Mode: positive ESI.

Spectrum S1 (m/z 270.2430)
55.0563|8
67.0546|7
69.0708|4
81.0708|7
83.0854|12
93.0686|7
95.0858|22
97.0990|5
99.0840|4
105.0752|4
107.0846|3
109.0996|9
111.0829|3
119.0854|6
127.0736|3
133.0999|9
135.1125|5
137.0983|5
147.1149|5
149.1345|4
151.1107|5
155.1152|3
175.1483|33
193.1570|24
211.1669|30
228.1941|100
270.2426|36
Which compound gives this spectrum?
Composition C16H32NO2+; not identified further. (p = 0.98). tR 186 s.
Assigned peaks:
270.2426 precursor
228.1941 C13H26NO2+ (loss of C3H6)
193.1570 C13H21O+ (loss of C3H11NO)
175.1483 C13H19+ (loss of C3H13NO2)
133.0999 C10H13+
119.0854 C9H11+
109.0996 C8H13+
95.0858 C7H11+
93.0686 C7H9+
83.0854 C6H11+
67.0546 C5H7+

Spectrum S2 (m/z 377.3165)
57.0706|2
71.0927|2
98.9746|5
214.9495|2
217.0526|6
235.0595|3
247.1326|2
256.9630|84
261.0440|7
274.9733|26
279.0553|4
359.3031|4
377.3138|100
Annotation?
No confident match or formula. tR 188 s.

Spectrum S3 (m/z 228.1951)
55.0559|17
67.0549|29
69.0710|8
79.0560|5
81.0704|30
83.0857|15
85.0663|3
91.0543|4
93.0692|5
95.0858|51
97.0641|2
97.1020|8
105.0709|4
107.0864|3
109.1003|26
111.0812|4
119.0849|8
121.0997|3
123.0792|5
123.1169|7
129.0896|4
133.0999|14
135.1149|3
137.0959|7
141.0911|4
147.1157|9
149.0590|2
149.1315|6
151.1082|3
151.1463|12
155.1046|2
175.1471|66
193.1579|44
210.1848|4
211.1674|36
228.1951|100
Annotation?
Composition C13H26NO2+; not identified further. Likely class: Fatty Acyls. (p = 1.00). tR 197 s.
Assigned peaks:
228.1951 precursor
211.1674 C13H23O2+ (loss of NH3)
210.1848 C13H24NO+ (loss of H2O)
193.1579 C13H21O+ (loss of H2O + NH3)
175.1471 C13H19+ (loss of 2 H2O + NH3)
149.1315 C11H17+ (loss of C2H9NO2)
147.1157 C11H15+ (loss of C2H11NO2)
141.0911 C8H13O2+ (loss of C5H13N)
133.0999 C10H13+ (loss of C3H13NO2)
129.0896 C7H13O2+ (loss of C6H13N)
123.1169 C9H15+
123.0792 C8H11O+
121.0997 C9H13+
119.0849 C9H11+
111.0812 C7H11O+
109.1003 C8H13+
95.0858 C7H11+
93.0692 C7H9+
91.0543 C7H7+
83.0857 C6H11+
81.0704 C6H9+
67.0549 C5H7+

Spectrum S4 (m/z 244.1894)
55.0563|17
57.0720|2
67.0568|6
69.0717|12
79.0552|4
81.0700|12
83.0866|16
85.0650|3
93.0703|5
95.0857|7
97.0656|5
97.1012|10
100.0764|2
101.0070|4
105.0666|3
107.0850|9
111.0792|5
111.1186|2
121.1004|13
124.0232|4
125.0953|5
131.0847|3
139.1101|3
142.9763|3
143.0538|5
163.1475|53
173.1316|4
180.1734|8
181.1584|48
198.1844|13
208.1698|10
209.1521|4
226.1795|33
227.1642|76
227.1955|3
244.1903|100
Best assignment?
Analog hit: Brassylic acid | O=C(O)CCCCCCCCCCCC(=O)O | [M+H]+ | delta -0.9840 | +HN -O. That gives C13H25NO3 ([M+H]+). The link is tentative. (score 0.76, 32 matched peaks). tR 198 s.
Assigned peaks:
244.1903 precursor
227.1642 C13H23O3+ (loss of NH3)
226.1795 C13H24NO2+ (loss of H2O)
209.1521 C13H21O2+ (loss of H2O + NH3)
208.1698 C13H22NO+ (loss of 2 H2O)
198.1844 C12H24NO+ (loss of CH2O2)
181.1584 C12H21O+ (loss of CH5NO2)
180.1734 C12H22N+ (loss of CH2O2 + H2O)
173.1316 C13H17+ (loss of H9NO3)
163.1475 C12H19+ (loss of CH7NO3)
131.0847 C10H11+
125.0953 C8H13O+
121.1004 C9H13+
111.0792 C7H11O+
107.0850 C8H11+
100.0764 C5H10NO+
97.1012 C7H13+
95.0857 C7H11+
93.0703 C7H9+
85.0650 C5H9O+
81.0700 C6H9+

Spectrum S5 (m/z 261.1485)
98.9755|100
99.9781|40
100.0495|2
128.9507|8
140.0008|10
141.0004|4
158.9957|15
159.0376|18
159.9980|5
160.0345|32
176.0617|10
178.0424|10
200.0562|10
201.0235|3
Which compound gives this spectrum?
Not annotated. tR 206 s.

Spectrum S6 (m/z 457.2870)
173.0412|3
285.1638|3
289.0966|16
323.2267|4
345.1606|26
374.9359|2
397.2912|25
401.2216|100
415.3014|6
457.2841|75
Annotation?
Unknown. tR 227 s.

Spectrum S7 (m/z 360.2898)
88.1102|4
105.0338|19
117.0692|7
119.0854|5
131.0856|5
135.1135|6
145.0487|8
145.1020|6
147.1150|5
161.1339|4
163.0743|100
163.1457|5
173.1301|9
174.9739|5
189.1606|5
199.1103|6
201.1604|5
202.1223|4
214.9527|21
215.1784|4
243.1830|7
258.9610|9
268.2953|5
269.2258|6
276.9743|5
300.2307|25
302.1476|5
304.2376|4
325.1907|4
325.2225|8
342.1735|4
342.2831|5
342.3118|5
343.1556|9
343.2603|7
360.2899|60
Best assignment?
Composition C23H38NO2+; not identified further. (p = 0.97). tR 230 s.
Assigned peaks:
360.2899 precursor
343.2603 C23H35O2+ (loss of NH3)
300.2307 C20H30NO+ (loss of C3H8O)
269.2258 C20H29+ (loss of C3H9NO2)
215.1784 C16H23+
163.0743 C10H11O2+
131.0856 C10H11+
119.0854 C9H11+
117.0692 C9H9+
105.0338 C7H5O+

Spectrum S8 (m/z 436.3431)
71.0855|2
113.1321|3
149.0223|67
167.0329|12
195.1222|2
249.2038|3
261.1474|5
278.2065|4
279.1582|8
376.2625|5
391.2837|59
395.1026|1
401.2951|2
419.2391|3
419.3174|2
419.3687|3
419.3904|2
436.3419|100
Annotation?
C26H46NO4+; most likely C26H42O4 as [M+NH4]+. No structure assigned. Likely class: Benzene and substituted derivatives. (p = 0.93). tR 237 s.
Assigned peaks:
436.3419 precursor
391.2837 C24H39O4+ (loss of C2H7N)
279.1582 C16H23O4+
167.0329 C8H7O4+
149.0223 C8H5O3+
113.1321 C8H17+

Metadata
Organism or sample type: Homo sapiens
Sample metadata: treatment: oleic acid; strain: Huh7 Lok cell line; material: cells; genotype: GCKR P446L variant overexpression; medium: delipidated serum DMEM; dose: 200 uM; time: 24 h; method: QTOF positive mode
Title: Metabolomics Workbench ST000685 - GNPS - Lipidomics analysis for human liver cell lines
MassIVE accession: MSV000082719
